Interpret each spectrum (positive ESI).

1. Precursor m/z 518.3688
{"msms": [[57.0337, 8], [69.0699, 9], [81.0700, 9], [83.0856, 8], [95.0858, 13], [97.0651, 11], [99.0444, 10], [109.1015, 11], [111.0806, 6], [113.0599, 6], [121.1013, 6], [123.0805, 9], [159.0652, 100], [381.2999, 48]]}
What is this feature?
Likely formula C27H48O8 ([M+NH4]+, ion C27H52NO8+). tR 11.2 min.
Ranked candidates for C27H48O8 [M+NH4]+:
- 2,3-diacetyloxypropyl 12-acetyloxyoctadecanoate, CCCCCCC(CCCCCCCCCCC(=O)OCC(COC(C)=O)OC(C)=O)OC(C)=O: 45%
- 1,3-diacetyloxypropan-2-yl 12-acetyloxyoctadecanoate, CCCCCCC(CCCCCCCCCCC(=O)OC(COC(C)=O)COC(C)=O)OC(C)=O: 7%
- CCCCCCCC(CCCCCCCCCC(=O)OCC(COC(C)=O)OC(C)=O)OC(C)=O: 6%
- 2,3-diacetyloxypropyl 9-acetyloxyoctadecanoate, CCCCCCCCCC(CCCCCCCC(=O)OCC(COC(C)=O)OC(C)=O)OC(C)=O: 4%
- 1,3-diacetyloxypropan-2-yl 10-acetyloxyoctadecanoate, CCCCCCCCC(CCCCCCCCC(=O)OC(COC(C)=O)COC(C)=O)OC(C)=O: 3%
- not listed: 35%
Annotated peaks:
- 57.0337 C3H5O+
- 69.0699 C5H9+
- 81.0700 C6H9+
- 83.0856 C6H11+
- 95.0858 C7H11+
- 97.0651 C6H9O+
- 99.0444 C5H7O2+
- 109.1015 C8H13+
- 111.0806 C7H11O+
- 113.0599 C6H9O2+
- 159.0652 C7H11O4+
- 381.2999 C23H41O4+

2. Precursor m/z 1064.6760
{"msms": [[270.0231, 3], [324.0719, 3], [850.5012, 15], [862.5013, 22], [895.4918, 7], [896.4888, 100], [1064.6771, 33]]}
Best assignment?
No confident match or formula. tR 11.3 min.

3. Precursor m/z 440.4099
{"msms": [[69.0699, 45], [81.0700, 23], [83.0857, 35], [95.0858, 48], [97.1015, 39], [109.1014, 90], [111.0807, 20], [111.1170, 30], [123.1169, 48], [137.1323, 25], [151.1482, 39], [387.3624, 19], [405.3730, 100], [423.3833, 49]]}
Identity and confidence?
The ion is C27H54NO3+. tR 11.3 min.
Annotated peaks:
- 69.0699 C5H9+
- 81.0700 C6H9+
- 83.0857 C6H11+
- 95.0858 C7H11+
- 97.1015 C7H13+
- 109.1014 C8H13+
- 111.0807 C7H11O+
- 111.1170 C8H15+
- 123.1169 C9H15+
- 137.1323 C10H17+
- 151.1482 C11H19+
- 387.3624 C27H47O+ (loss of 2 H2O + NH3)
- 405.3730 C27H49O2+ (loss of H2O + NH3)
- 423.3833 C27H51O3+ (loss of NH3)

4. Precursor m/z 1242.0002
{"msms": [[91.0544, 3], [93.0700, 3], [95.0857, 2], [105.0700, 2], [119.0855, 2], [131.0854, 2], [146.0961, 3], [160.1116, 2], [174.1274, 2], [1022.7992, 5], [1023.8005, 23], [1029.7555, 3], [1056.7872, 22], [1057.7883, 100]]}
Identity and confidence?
Not annotated. tR 11.3 min.

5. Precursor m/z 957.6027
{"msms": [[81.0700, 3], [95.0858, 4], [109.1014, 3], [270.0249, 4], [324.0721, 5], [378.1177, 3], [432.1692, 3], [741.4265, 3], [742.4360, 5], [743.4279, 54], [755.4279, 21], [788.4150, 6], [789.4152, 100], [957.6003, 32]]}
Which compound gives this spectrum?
Unknown. tR 11.4 min.

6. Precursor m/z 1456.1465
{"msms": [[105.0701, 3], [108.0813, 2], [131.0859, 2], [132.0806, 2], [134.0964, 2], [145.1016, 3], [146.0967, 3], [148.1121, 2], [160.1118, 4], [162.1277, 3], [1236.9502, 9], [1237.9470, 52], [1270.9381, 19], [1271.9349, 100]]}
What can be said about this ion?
No annotation. tR 11.4 min.

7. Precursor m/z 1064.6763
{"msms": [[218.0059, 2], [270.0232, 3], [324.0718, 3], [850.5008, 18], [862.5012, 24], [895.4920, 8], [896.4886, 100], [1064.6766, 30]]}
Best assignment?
Not annotated. tR 11.4 min.

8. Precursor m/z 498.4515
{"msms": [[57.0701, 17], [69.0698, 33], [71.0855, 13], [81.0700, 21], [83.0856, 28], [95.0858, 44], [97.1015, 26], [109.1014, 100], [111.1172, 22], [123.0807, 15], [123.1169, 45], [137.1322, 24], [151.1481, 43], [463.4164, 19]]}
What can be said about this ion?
Likely formula C30H56O4 ([M+NH4]+, ion C30H60NO4+). tR 11.4 min.
Annotated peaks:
- 57.0701 C4H9+
- 69.0698 C5H9+
- 71.0855 C5H11+
- 81.0700 C6H9+
- 83.0856 C6H11+
- 95.0858 C7H11+
- 97.1015 C7H13+
- 109.1014 C8H13+
- 111.1172 C8H15+
- 123.1169 C9H15+
- 137.1322 C10H17+
- 151.1481 C11H19+

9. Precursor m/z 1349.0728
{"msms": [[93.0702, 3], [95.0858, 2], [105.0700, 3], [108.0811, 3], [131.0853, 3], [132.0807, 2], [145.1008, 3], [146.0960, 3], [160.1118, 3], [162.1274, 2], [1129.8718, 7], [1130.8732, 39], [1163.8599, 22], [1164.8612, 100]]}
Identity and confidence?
Unassigned. tR 11.4 min.

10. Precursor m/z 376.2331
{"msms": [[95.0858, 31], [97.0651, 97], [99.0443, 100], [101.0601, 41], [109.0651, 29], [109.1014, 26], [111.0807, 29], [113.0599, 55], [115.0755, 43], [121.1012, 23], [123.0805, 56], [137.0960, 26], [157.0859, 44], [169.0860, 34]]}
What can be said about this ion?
Likely formula C18H30O7 ([M+NH4]+, ion C18H34NO7+). tR 11.5 min.
Annotated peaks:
- 95.0858 C7H11+
- 97.0651 C6H9O+
- 99.0443 C5H7O2+
- 101.0601 C5H9O2+
- 109.0651 C7H9O+
- 109.1014 C8H13+
- 111.0807 C7H11O+
- 113.0599 C6H9O2+
- 115.0755 C6H11O2+
- 137.0960 C9H13O+
- 157.0859 C8H13O3+
- 169.0860 C9H13O3+

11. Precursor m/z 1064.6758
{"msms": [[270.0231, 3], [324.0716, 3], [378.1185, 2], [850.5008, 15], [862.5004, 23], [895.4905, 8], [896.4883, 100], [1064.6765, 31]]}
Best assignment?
Not annotated. tR 11.5 min.

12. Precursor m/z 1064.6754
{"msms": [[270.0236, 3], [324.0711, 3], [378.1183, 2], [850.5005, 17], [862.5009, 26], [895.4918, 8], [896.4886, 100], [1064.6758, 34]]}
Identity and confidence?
No annotation. tR 11.6 min.

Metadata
Source given for the study: environmental samples
Instrument: Q Exactive
Material: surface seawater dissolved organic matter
Extract: solid phase extraction (PPL)
Method: positive mode, MS2 DDA, Q Exactive
Setting: pier surface seawater
Project: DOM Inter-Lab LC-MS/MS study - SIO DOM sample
